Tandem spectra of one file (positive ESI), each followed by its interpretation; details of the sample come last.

{"Spectrum": 1, "Charge": "1+", "Precursor": 413.3046, "masses": [81.0700, 83.0491, 93.0700, 95.0854, 107.0854, 109.1012, 119.0860, 121.1010, 123.1170, 135.1166, 149.1328, 161.0964, 171.1177, 175.1121, 277.2158, 367.3002, 395.2949, 413.3039], "heights": [20, 8, 17, 27, 8, 9, 9, 22, 8, 35, 10, 9, 7, 10, 41, 21, 11, 100], "annotation": ["C6H9+", "C5H7O+", "C7H9+", "C7H11+", "C8H11+", "C8H13+", "C9H11+", "C9H13+", "C9H15+", "C10H15+", "C11H17+", "C11H13O+", "", "C12H15O+", "C18H29O2+", "C26H39O+", "C27H39O2+", "precursor"]}
ID: Ion formula C27H41O3+; adduct and structure open. Retention time: 439 s.

{"Spectrum": 2, "Charge": "1+", "Precursor": 295.2624, "masses": [57.0702, 62.8871, 69.0700, 80.9479, 81.0699, 83.0856, 95.0853, 97.1013, 109.1013, 151.1117, 171.1383, 288.0239, 295.2626], "heights": [6, 4, 8, 5, 12, 7, 13, 6, 8, 6, 7, 7, 100], "annotation": ["C4H9+", "", "C5H9+", "", "C6H9+", "C6H11+", "C7H11+", "C7H13+", "C8H13+", "C10H15O+", "C10H19O2+", "", "precursor"]}
ID: Ion formula C19H35O2+; adduct and structure open. Likely class: Fatty Acyls. Retention time: 441 s.

{"Spectrum": 3, "Charge": "1+", "Precursor": 431.3514, "masses": [55.0546, 57.0703, 67.0544, 69.0701, 81.0699, 83.0857, 93.0697, 95.0856, 105.0699, 119.0853, 133.1015, 135.1170, 263.0463, 319.1096, 375.1716, 376.1739, 413.3416, 431.3519], "heights": [14, 55, 22, 11, 22, 11, 27, 27, 23, 11, 22, 13, 82, 66, 97, 10, 100, 86], "annotation": ["C4H7+", "C4H9+", "C5H7+", "C5H9+", "C6H9+", "C6H11+", "C7H9+", "C7H11+", "C8H9+", "C9H11+", "C10H13+", "C10H15+", "", "", "", "", "C28H45O2+", "precursor"]}
ID: Ion formula C28H47O3+; adduct and structure open. Retention time: 460 s.
Candidates for C28H46O3 [M+H]+, with the chance of each: 3beta-Hydroxy-5alpha-cholest-7-ene-4alpha-carboxylate, CC(C)CCCC(C)C1CCC2C3=CCC4C(C(=O)O)C(O)CCC4(C)C3CCC21C, p=0.25 | CC(CCC(=O)OC(C)(C)C)C1CCC2C3CC=C4CC(O)CCC4(C)C3CCC12C, p=0.09 | Parguesterol B, C=C(CCC(C)C1CCC2C3C(CCC12C)C1(C)CCC(O)CC1(O)C3C=O)C(C)C, p=0.07 | none of these, p=0.59

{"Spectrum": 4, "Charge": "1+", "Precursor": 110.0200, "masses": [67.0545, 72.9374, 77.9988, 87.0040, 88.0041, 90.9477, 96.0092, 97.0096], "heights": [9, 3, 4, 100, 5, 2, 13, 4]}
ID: Unassigned. Retention time: 496 s.

{"Spectrum": 5, "Charge": "1+", "Precursor": 577.4810, "masses": [67.0544, 69.0701, 81.0699, 83.0856, 91.0542, 93.0698, 95.0855, 97.1010, 105.0698, 109.1009, 111.1168, 119.0853, 121.1011, 123.1166, 133.1010, 147.1167, 165.1275, 577.4846], "heights": [19, 41, 58, 27, 10, 17, 36, 37, 32, 17, 9, 25, 22, 43, 18, 100, 55, 17], "annotation": ["C5H7+", "C5H9+", "C6H9+", "C6H11+", "C7H7+", "C7H9+", "C7H11+", "C7H13+", "C8H9+", "C8H13+", "C8H15+", "C9H11+", "C9H13+", "C9H15+", "C10H13+", "C11H15+", "C11H17O+", "precursor"]}
ID: Precursor ion composition C36H65O5+; no structure assigned. Retention time: 505 s.

{"Spectrum": 6, "Charge": "1+", "Precursor": 391.3563, "masses": [67.0544, 68.9964, 69.0702, 81.0700, 83.0858, 95.0854, 97.1013, 107.0853, 109.1010, 123.1166, 137.1322, 169.8065, 209.1541, 279.2289, 285.7818, 307.2602, 333.1566, 391.3556], "heights": [46, 6, 10, 76, 10, 62, 11, 6, 13, 26, 9, 7, 7, 8, 6, 8, 7, 100], "annotation": ["C5H7+", "C3HO2+", "C5H9+", "C6H9+", "C6H11+", "C7H11+", "C7H13+", "C8H11+", "C8H13+", "C9H15+", "C10H17+", "", "C13H21O2+", "", "", "", "", "precursor"]}
ID: Ion formula C26H47O2+; adduct and structure open. Retention time: 532 s.

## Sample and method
Source: Homo sapiens
Instrument: Q Exactive
Study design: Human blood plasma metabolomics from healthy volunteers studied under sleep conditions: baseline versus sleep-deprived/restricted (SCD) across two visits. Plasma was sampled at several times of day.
Material: blood plasma
Time: Visit1
Sampling clock time: 11:15
Clinical group: sleep deprivation
Method: C18 positive mode Q Exactive
Extract: methanol-water (4:1)
Title: ONR Primary - Human-Plasma
Tags: GNPS, metabolomics, sleep, humans
